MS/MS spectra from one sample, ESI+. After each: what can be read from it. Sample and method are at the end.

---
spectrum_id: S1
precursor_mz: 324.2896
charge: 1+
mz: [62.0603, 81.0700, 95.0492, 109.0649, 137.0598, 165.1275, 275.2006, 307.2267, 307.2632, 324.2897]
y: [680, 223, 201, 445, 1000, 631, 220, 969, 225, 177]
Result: Lipid: NAE 18:2 (C20H37NO2, [M+H]+). RT = 395 s.
Peak assignments: m/z 62.0603 C2H8NO+ | m/z 81.0700 C6H9+ | m/z 95.0492 C6H7O+ | m/z 109.0649 C7H9O+ | m/z 137.0598 C8H9O2+ | m/z 165.1275 C11H17O+ | m/z 307.2632 C20H35O2+ loss of NH3 | m/z 324.2897 precursor

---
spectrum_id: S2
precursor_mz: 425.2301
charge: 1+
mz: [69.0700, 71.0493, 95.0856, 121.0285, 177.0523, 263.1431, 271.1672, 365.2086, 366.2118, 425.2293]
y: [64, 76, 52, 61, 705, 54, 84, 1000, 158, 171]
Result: Ion C24H34NaO5+, likely [M+Na]+ of C24H34O5; structure open. (p = 0.99). RT = 397 s.
Peak assignments: m/z 69.0700 C5H9+ | m/z 71.0493 C4H7O+ | m/z 95.0856 C7H11+ | m/z 121.0285 C7H5O2+ | m/z 177.0523 C8H10NaO3+ | m/z 271.1672 C16H24NaO2+ | m/z 365.2086 C22H30NaO3+ loss of C2H4O2 | m/z 425.2293 precursor

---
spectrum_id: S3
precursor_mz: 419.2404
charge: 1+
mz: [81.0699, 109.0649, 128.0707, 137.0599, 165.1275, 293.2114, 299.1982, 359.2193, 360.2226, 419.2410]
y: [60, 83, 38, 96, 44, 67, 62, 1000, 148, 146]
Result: Ion C22H36NaO6+, likely [M+Na]+ of C22H36O6; structure open. (p = 0.92). RT = 397 s.
Peak assignments: m/z 81.0699 C6H9+ | m/z 109.0649 C7H9O+ | m/z 137.0599 C8H9O2+ | m/z 165.1275 C11H17O+ | m/z 293.2114 C18H29O3+ | m/z 299.1982 C18H28NaO2+ | m/z 359.2193 C20H32NaO4+ loss of C2H4O2 | m/z 419.2410 precursor

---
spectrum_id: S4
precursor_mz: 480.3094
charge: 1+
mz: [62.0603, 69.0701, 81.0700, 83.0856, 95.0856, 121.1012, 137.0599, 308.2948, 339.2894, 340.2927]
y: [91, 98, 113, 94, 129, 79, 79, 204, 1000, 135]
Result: Level 3: LPE 18:1 | C23H46NO7P | [M+H]+. RT = 397 s.
Peak assignments: m/z 62.0603 C2H8NO+ | m/z 69.0701 C5H9+ | m/z 81.0700 C6H9+ | m/z 83.0856 C6H11+ | m/z 95.0856 C7H11+ | m/z 137.0599 C8H9O2+ | m/z 308.2948 C20H38NO+ | m/z 339.2894 C21H39O3+

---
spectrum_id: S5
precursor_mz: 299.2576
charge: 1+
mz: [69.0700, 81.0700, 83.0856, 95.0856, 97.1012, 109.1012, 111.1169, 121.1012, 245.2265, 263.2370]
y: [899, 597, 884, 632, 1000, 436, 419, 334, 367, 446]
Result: Ion formula C18H35O3+; adduct and structure open. (p = 1.00). RT = 398 s.
Peak assignments: m/z 69.0700 C5H9+ | m/z 81.0700 C6H9+ | m/z 83.0856 C6H11+ | m/z 95.0856 C7H11+ | m/z 97.1012 C7H13+ | m/z 109.1012 C8H13+ | m/z 111.1169 C8H15+ | m/z 245.2265 C18H29+ loss of 3 H2O | m/z 263.2370 C18H31O+ loss of 2 H2O

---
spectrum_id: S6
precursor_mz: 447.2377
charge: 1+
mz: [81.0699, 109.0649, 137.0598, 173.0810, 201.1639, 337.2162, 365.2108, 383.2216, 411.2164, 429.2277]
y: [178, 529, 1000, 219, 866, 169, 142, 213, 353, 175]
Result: Ion formula C25H35O7+; adduct and structure open. (p = 0.98). RT = 399 s.
Peak assignments: m/z 81.0699 C6H9+ | m/z 109.0649 C7H9O+ | m/z 137.0598 C8H9O2+ | m/z 173.0810 C8H13O4+ | m/z 201.1639 C15H21+ | m/z 337.2162 C23H29O2+ | m/z 365.2108 C24H29O3+ loss of CH6O4 | m/z 383.2216 C24H31O4+ loss of CH2O2 + H2O | m/z 411.2164 C25H31O5+ loss of 2 H2O | m/z 429.2277 C25H33O6+ loss of H2O

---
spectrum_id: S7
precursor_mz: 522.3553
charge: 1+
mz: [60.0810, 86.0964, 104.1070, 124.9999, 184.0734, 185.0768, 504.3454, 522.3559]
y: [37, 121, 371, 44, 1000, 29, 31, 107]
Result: Fragments are those of a lysophosphatidylcholine. Mass fits LPC 18:1, C26H52NO7P, as [M+H]+. RT = 399 s.
Peak assignments: m/z 86.0964 C5H12N+ | m/z 104.1070 C5H14NO+ | m/z 124.9999 C2H6O4P+ | m/z 184.0734 C5H15NO4P+ | m/z 522.3559 precursor

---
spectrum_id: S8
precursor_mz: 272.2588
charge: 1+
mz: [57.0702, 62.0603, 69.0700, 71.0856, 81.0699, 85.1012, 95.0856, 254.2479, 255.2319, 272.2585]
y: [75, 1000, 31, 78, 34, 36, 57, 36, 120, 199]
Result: N-acylethanolamine; NAE 14:0; C16H33NO2; [M+H]+. The spectrum gives chain length, not branching or attachment site. RT = 399 s.
Peak assignments: m/z 57.0702 C4H9+ | m/z 62.0603 C2H8NO+ | m/z 71.0856 C5H11+ | m/z 95.0856 C7H11+ | m/z 255.2319 C16H31O2+ loss of NH3 | m/z 272.2585 precursor

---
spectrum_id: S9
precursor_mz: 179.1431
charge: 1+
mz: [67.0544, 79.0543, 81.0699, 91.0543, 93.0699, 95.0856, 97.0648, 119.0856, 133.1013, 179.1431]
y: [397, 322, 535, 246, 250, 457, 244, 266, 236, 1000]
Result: Ion formula C12H19O+; adduct and structure open. (p = 1.00). RT = 400 s.
Peak assignments: m/z 67.0544 C5H7+ | m/z 79.0543 C6H7+ | m/z 81.0699 C6H9+ loss of C6H10O | m/z 91.0543 C7H7+ loss of C5H12O | m/z 93.0699 C7H9+ loss of C5H10O | m/z 95.0856 C7H11+ loss of C5H8O | m/z 97.0648 C6H9O+ loss of C6H10 | m/z 119.0856 C9H11+ loss of C3H8O | m/z 179.1431 precursor

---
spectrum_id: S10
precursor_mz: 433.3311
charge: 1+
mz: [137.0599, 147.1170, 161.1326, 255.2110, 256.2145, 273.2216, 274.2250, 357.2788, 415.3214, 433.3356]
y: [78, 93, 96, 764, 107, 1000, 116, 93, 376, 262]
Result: Ion C27H45O4+, likely [M+H]+ of C27H44O4; structure open. (p = 0.95). RT = 401 s.
Peak assignments: m/z 137.0599 C8H9O2+ | m/z 147.1170 C11H15+ | m/z 161.1326 C12H17+ | m/z 255.2110 C19H27+ | m/z 273.2216 C19H29O+ | m/z 357.2788 C24H37O2+ loss of C3H8O2 | m/z 415.3214 C27H43O3+ loss of H2O | m/z 433.3356 precursor

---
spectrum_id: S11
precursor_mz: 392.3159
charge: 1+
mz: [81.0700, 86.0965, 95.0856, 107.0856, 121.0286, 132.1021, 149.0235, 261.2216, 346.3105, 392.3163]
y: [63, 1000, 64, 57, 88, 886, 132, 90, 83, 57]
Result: FA 18:3 amide of leucine, C24H41NO3, [M+H]+ (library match). RT = 402 s.
Peak assignments: m/z 81.0700 C6H9+ | m/z 86.0965 C5H12N+ | m/z 95.0856 C7H11+ | m/z 107.0856 C8H11+ | m/z 132.1021 C6H14NO2+ | m/z 149.0235 C8H5O3+ | m/z 261.2216 C18H29O+ | m/z 346.3105 C23H40NO+ loss of CH2O2 | m/z 392.3163 precursor

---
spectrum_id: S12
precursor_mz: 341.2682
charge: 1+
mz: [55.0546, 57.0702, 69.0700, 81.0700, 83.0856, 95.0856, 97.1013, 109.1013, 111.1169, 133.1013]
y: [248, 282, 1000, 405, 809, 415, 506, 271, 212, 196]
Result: Ion formula C20H37O4+; adduct and structure open. Likely class: Fatty Acyls. (p = 1.00). RT = 402 s.
Peak assignments: m/z 55.0546 C4H7+ | m/z 57.0702 C4H9+ | m/z 69.0700 C5H9+ | m/z 81.0700 C6H9+ | m/z 83.0856 C6H11+ | m/z 95.0856 C7H11+ | m/z 97.1013 C7H13+ | m/z 109.1013 C8H13+ | m/z 111.1169 C8H15+

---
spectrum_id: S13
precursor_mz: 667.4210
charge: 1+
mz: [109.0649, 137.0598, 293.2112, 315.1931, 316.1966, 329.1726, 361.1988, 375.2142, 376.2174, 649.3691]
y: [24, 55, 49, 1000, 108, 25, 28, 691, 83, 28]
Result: Unassigned. RT = 403 s

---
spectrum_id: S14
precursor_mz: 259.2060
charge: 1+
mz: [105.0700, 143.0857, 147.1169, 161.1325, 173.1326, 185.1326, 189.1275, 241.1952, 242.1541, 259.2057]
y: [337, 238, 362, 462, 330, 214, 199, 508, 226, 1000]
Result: Ion formula C18H27O+; adduct and structure open. Likely class: Fatty Acyls. (p = 1.00). RT = 403 s.
Peak assignments: m/z 105.0700 C8H9+ | m/z 143.0857 C11H11+ | m/z 147.1169 C11H15+ | m/z 161.1325 C12H17+ loss of C6H10O | m/z 173.1326 C13H17+ loss of C5H10O | m/z 185.1326 C14H17+ loss of C4H10O | m/z 189.1275 C13H17O+ loss of C5H10 | m/z 241.1952 C18H25+ loss of H2O | m/z 259.2057 precursor

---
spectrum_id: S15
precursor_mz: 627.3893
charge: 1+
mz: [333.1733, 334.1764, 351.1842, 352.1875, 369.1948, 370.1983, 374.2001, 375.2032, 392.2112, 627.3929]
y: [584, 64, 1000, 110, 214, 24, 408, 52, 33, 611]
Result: Not annotated. RT = 405 s

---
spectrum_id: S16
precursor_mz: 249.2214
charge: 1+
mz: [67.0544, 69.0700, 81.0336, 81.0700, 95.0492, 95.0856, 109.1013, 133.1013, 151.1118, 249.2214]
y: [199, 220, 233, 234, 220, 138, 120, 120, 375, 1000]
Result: Ion formula C17H29O+; adduct and structure open. (p = 1.00). RT = 405 s.
Peak assignments: m/z 67.0544 C5H7+ | m/z 69.0700 C5H9+ | m/z 81.0336 C5H5O+ | m/z 81.0700 C6H9+ | m/z 95.0492 C6H7O+ | m/z 95.0856 C7H11+ | m/z 109.1013 C8H13+ | m/z 151.1118 C10H15O+ loss of C7H14 | m/z 249.2214 precursor

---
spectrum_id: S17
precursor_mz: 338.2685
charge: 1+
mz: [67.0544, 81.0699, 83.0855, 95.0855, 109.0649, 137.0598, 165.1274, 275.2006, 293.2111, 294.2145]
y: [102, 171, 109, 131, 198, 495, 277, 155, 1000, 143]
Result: Ion formula C20H36NO3+; adduct and structure open. (p = 0.99). RT = 406 s.
Peak assignments: m/z 67.0544 C5H7+ | m/z 81.0699 C6H9+ | m/z 83.0855 C6H11+ | m/z 95.0855 C7H11+ | m/z 109.0649 C7H9O+ | m/z 137.0598 C8H9O2+ | m/z 165.1274 C11H17O+ | m/z 275.2006 C18H27O2+ loss of C2H9NO | m/z 293.2111 C18H29O3+ loss of C2H7N

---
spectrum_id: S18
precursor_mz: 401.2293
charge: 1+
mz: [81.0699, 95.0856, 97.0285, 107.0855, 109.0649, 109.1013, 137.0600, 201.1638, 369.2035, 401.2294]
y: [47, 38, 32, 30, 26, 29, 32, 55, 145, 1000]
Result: Ion C22H34NaO5+, likely [M+Na]+ of C22H34O5; structure open. (p = 0.91). RT = 407 s.
Peak assignments: m/z 81.0699 C6H9+ | m/z 95.0856 C7H11+ | m/z 97.0285 C5H5O2+ | m/z 107.0855 C8H11+ | m/z 109.0649 C7H9O+ | m/z 109.1013 C8H13+ | m/z 137.0600 C8H9O2+ | m/z 201.1638 C15H21+ | m/z 369.2035 C21H30NaO4+ loss of CH4O | m/z 401.2294 precursor

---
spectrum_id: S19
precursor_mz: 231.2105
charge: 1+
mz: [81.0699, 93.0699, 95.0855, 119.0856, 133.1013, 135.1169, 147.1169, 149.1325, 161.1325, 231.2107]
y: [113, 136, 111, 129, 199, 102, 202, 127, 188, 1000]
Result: Ion formula C17H27+; adduct and structure open. (p = 1.00). RT = 407 s.
Peak assignments: m/z 81.0699 C6H9+ | m/z 93.0699 C7H9+ | m/z 95.0855 C7H11+ | m/z 119.0856 C9H11+ | m/z 135.1169 C10H15+ loss of C7H12 | m/z 147.1169 C11H15+ loss of C6H12 | m/z 149.1325 C11H17+ loss of C6H10 | m/z 161.1325 C12H17+ loss of C5H10 | m/z 231.2107 precursor

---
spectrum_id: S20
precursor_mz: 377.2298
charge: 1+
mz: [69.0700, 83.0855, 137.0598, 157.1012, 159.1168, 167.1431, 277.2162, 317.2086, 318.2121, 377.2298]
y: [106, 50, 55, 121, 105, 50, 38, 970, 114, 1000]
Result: Ion C20H34NaO5+, likely [M+Na]+ of C20H34O5; structure open. (p = 0.97). RT = 407 s.
Peak assignments: m/z 69.0700 C5H9+ | m/z 83.0855 C6H11+ | m/z 137.0598 C8H9O2+ | m/z 157.1012 C12H13+ | m/z 159.1168 C12H15+ | m/z 167.1431 C11H19O+ | m/z 317.2086 C18H30NaO3+ loss of C2H4O2 | m/z 377.2298 precursor

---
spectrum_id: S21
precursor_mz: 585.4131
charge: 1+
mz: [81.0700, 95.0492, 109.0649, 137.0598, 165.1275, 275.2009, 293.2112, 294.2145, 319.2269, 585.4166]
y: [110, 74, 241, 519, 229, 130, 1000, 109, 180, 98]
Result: Ion formula C36H57O6+; adduct and structure open. (p = 0.96). RT = 408 s.
Peak assignments: m/z 81.0700 C6H9+ | m/z 95.0492 C6H7O+ | m/z 109.0649 C7H9O+ | m/z 137.0598 C8H9O2+ | m/z 165.1275 C11H17O+ | m/z 275.2009 C18H27O2+ | m/z 293.2112 C18H29O3+ | m/z 319.2269 C20H31O3+ | m/z 585.4166 precursor

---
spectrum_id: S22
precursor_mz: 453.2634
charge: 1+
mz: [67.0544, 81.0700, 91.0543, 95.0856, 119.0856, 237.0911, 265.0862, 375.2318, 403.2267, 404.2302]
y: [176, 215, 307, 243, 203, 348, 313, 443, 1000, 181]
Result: Tentative composition C28H37O5+. (p = 0.79). RT = 408 s.
Peak assignments: m/z 67.0544 C5H7+ | m/z 81.0700 C6H9+ | m/z 91.0543 C7H7+ | m/z 95.0856 C7H11+ | m/z 119.0856 C9H11+ | m/z 237.0911 C16H13O2+ | m/z 265.0862 C17H13O3+ | m/z 375.2318 C26H31O2+ loss of C2H6O3 | m/z 403.2267 C27H31O3+ loss of CH6O2

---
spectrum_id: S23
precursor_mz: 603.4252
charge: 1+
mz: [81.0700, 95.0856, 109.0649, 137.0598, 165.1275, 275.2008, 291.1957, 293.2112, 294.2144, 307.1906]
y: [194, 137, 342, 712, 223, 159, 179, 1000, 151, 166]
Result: Tentative composition C36H59O7+. (p = 0.77). RT = 408 s.
Peak assignments: m/z 81.0700 C6H9+ | m/z 95.0856 C7H11+ | m/z 109.0649 C7H9O+ | m/z 137.0598 C8H9O2+ | m/z 165.1275 C11H17O+ | m/z 275.2008 C18H27O2+ | m/z 291.1957 C18H27O3+ | m/z 293.2112 C18H29O3+ | m/z 307.1906 C18H27O4+

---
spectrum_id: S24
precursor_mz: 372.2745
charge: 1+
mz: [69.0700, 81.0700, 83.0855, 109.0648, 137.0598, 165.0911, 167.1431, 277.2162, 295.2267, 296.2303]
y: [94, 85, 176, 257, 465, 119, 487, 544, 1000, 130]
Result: Ion C20H38NO5+, likely [M+NH4]+ of C20H34O5; structure open. (p = 0.95). RT = 409 s.
Peak assignments: m/z 69.0700 C5H9+ | m/z 81.0700 C6H9+ | m/z 83.0855 C6H11+ | m/z 109.0648 C7H9O+ | m/z 137.0598 C8H9O2+ | m/z 165.0911 C10H13O2+ | m/z 167.1431 C11H19O+ | m/z 277.2162 C18H29O2+ loss of C2H9NO3 | m/z 295.2267 C18H31O3+ loss of C2H7NO2

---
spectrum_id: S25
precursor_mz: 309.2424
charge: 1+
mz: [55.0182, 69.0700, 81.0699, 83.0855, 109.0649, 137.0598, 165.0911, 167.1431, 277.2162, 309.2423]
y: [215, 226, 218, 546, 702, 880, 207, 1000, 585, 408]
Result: Ion formula C19H33O3+; adduct and structure open. (p = 0.94). RT = 409 s.
Peak assignments: m/z 55.0182 C3H3O+ | m/z 69.0700 C5H9+ | m/z 81.0699 C6H9+ | m/z 83.0855 C6H11+ | m/z 109.0649 C7H9O+ | m/z 137.0598 C8H9O2+ | m/z 165.0911 C10H13O2+ | m/z 167.1431 C11H19O+ | m/z 277.2162 C18H29O2+ loss of CH4O | m/z 309.2423 precursor

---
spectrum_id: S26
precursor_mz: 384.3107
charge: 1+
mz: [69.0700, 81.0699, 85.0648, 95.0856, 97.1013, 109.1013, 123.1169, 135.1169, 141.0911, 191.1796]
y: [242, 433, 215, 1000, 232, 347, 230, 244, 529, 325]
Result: Ion formula C22H42NO4+; adduct and structure open. (p = 0.99). RT = 409 s.
Peak assignments: m/z 69.0700 C5H9+ | m/z 81.0699 C6H9+ | m/z 85.0648 C5H9O+ | m/z 95.0856 C7H11+ | m/z 97.1013 C7H13+ | m/z 109.1013 C8H13+ | m/z 123.1169 C9H15+ | m/z 135.1169 C10H15+ | m/z 141.0911 C8H13O2+ | m/z 191.1796 C14H23+

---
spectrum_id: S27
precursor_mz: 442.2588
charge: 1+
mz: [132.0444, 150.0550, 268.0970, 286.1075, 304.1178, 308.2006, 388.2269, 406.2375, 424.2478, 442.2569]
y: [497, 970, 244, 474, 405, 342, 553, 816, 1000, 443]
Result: Ion formula C26H36NO5+; adduct and structure open. (p = 0.98). RT = 409 s.
Peak assignments: m/z 132.0444 C8H6NO+ | m/z 150.0550 C8H8NO2+ | m/z 268.0970 C16H14NO3+ | m/z 286.1075 C16H16NO4+ | m/z 304.1178 C16H18NO5+ | m/z 308.2006 C21H26NO+ | m/z 388.2269 C26H30NO2+ loss of 3 H2O | m/z 406.2375 C26H32NO3+ loss of 2 H2O | m/z 424.2478 C26H34NO4+ loss of H2O | m/z 442.2569 precursor

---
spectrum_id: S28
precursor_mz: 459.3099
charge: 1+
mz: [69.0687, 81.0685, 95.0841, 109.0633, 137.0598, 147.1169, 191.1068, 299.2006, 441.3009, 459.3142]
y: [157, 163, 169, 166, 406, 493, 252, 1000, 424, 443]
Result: Ion formula C28H43O5+; adduct and structure open. (p = 0.97). RT = 410 s.
Peak assignments: m/z 137.0598 C8H9O2+ | m/z 147.1169 C11H15+ | m/z 191.1068 C12H15O2+ | m/z 299.2006 C20H27O2+ | m/z 441.3009 C28H41O4+ loss of H2O | m/z 459.3142 precursor

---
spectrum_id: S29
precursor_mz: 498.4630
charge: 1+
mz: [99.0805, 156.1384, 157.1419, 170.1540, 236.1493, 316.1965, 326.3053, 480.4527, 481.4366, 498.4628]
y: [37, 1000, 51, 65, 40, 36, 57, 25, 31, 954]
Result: Ion C29H60N3O3+, likely [M+H]+ of C29H59N3O3; structure open. (p = 0.73). RT = 410 s.
Peak assignments: m/z 156.1384 C9H18NO+ | m/z 170.1540 C10H20NO+ | m/z 326.3053 C20H40NO2+ | m/z 498.4628 precursor

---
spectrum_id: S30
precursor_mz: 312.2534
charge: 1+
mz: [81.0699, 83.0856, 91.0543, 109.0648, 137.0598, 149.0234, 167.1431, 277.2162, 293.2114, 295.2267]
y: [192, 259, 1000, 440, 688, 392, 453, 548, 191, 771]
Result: Ion formula C18H34NO3+; adduct and structure open. (p = 1.00). RT = 412 s.
Peak assignments: m/z 81.0699 C6H9+ | m/z 83.0856 C6H11+ | m/z 91.0543 C7H7+ | m/z 109.0648 C7H9O+ | m/z 137.0598 C8H9O2+ | m/z 167.1431 C11H19O+ | m/z 277.2162 C18H29O2+ loss of H2O + NH3 | m/z 295.2267 C18H31O3+ loss of NH3

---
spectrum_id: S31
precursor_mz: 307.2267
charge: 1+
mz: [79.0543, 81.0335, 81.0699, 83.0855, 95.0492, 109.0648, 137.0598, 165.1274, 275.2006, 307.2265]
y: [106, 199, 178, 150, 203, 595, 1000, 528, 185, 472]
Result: Ion formula C19H31O3+; adduct and structure open. (p = 1.00). RT = 412 s.
Peak assignments: m/z 79.0543 C6H7+ | m/z 81.0335 C5H5O+ | m/z 81.0699 C6H9+ | m/z 83.0855 C6H11+ | m/z 95.0492 C6H7O+ | m/z 109.0648 C7H9O+ | m/z 137.0598 C8H9O2+ | m/z 165.1274 C11H17O+ | m/z 275.2006 C18H27O2+ loss of CH4O | m/z 307.2265 precursor

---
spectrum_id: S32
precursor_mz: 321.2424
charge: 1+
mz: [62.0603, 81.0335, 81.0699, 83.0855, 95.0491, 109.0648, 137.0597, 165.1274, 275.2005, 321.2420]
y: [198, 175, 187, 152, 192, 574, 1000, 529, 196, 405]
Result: Ion formula C20H33O3+; adduct and structure open. (p = 1.00). RT = 412 s.
Peak assignments: m/z 81.0335 C5H5O+ | m/z 81.0699 C6H9+ | m/z 83.0855 C6H11+ | m/z 95.0491 C6H7O+ | m/z 109.0648 C7H9O+ | m/z 137.0597 C8H9O2+ | m/z 165.1274 C11H17O+ | m/z 275.2005 C18H27O2+ loss of C2H6O | m/z 321.2420 precursor

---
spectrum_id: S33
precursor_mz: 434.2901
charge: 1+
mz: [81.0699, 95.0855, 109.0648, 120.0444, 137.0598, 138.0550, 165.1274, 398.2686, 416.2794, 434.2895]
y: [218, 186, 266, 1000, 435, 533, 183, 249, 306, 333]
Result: Ion formula C25H40NO5+; adduct and structure open. (p = 0.99). RT = 412 s.
Peak assignments: m/z 81.0699 C6H9+ | m/z 95.0855 C7H11+ | m/z 109.0648 C7H9O+ | m/z 120.0444 C7H6NO+ | m/z 137.0598 C8H9O2+ | m/z 138.0550 C7H8NO2+ | m/z 165.1274 C11H17O+ | m/z 398.2686 C25H36NO3+ loss of 2 H2O | m/z 416.2794 C25H38NO4+ loss of H2O | m/z 434.2895 precursor

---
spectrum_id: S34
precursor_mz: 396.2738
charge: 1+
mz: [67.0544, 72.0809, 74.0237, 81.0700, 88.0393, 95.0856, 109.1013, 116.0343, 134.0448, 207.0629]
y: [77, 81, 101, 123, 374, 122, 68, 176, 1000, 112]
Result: Ion C22H38NO5+, likely [M+H]+ of C22H37NO5; structure open. Likely class: Carboxylic acids and derivatives. (p = 0.97). RT = 414 s.
Peak assignments: m/z 67.0544 C5H7+ | m/z 72.0809 C4H10N+ | m/z 74.0237 C2H4NO2+ | m/z 81.0700 C6H9+ | m/z 88.0393 C3H6NO2+ | m/z 95.0856 C7H11+ | m/z 109.1013 C8H13+ | m/z 116.0343 C4H6NO3+ | m/z 134.0448 C4H8NO4+

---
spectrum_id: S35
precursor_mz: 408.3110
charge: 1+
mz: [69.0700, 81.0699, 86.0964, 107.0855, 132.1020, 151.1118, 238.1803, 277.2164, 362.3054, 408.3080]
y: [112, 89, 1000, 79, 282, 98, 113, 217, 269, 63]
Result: Level 3: related to FA 16:2 amide of leucine, with +C2H2O (+42.0106 Da). That gives C24H41NO4 ([M+H]+). The formula is firmer than the structure. RT = 414 s.
Peak assignments: m/z 69.0700 C5H9+ | m/z 81.0699 C6H9+ | m/z 86.0964 C5H12N+ | m/z 107.0855 C8H11+ | m/z 132.1020 C6H14NO2+ | m/z 151.1118 C10H15O+ | m/z 277.2164 C18H29O2+ | m/z 362.3054 C23H40NO2+ loss of CH2O2 | m/z 408.3080 precursor

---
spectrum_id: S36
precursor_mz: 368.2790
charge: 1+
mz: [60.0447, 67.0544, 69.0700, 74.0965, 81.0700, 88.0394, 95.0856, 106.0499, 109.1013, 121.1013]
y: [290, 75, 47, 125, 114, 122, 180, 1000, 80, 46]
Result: Ion formula C21H38NO4+; adduct and structure open. Likely class: Carboxylic acids and derivatives. (p = 1.00). RT = 415 s.
Peak assignments: m/z 60.0447 C2H6NO+ | m/z 67.0544 C5H7+ | m/z 69.0700 C5H9+ | m/z 74.0965 C4H12N+ | m/z 81.0700 C6H9+ | m/z 88.0394 C3H6NO2+ | m/z 95.0856 C7H11+ | m/z 106.0499 C3H8NO3+ | m/z 109.1013 C8H13+

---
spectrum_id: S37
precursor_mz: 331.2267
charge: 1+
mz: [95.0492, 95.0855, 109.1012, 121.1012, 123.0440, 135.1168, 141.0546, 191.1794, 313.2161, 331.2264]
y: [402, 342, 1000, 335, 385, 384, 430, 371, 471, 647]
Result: Ion C21H31O3+, likely [M+H]+ of C21H30O3; structure open. Likely class: Prenol lipids. (p = 0.89). RT = 415 s.
Peak assignments: m/z 95.0492 C6H7O+ | m/z 95.0855 C7H11+ | m/z 109.1012 C8H13+ | m/z 123.0440 C7H7O2+ | m/z 135.1168 C10H15+ | m/z 141.0546 C7H9O3+ | m/z 191.1794 C14H23+ | m/z 313.2161 C21H29O2+ loss of H2O | m/z 331.2264 precursor

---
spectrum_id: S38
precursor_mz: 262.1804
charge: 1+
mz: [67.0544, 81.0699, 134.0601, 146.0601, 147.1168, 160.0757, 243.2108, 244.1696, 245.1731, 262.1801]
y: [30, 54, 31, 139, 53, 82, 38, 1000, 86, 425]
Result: Ion formula C16H24NO2+; adduct and structure open. (p = 1.00). RT = 418 s.
Peak assignments: m/z 81.0699 C6H9+ | m/z 146.0601 C9H8NO+ | m/z 147.1168 C11H15+ | m/z 160.0757 C10H10NO+ | m/z 244.1696 C16H22NO+ loss of H2O | m/z 262.1801 precursor

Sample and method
Organism or sample type: Alternaria
Mass spectrometer: Q Exactive
Preparation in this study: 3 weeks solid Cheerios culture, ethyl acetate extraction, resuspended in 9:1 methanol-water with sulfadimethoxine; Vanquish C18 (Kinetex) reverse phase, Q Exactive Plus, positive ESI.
Extract: ethyl acetate
Time: 3 weeks
Method: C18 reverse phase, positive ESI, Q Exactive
Material: fungal culture extract
Data set: Chemical and Genetic Fungal Diversity
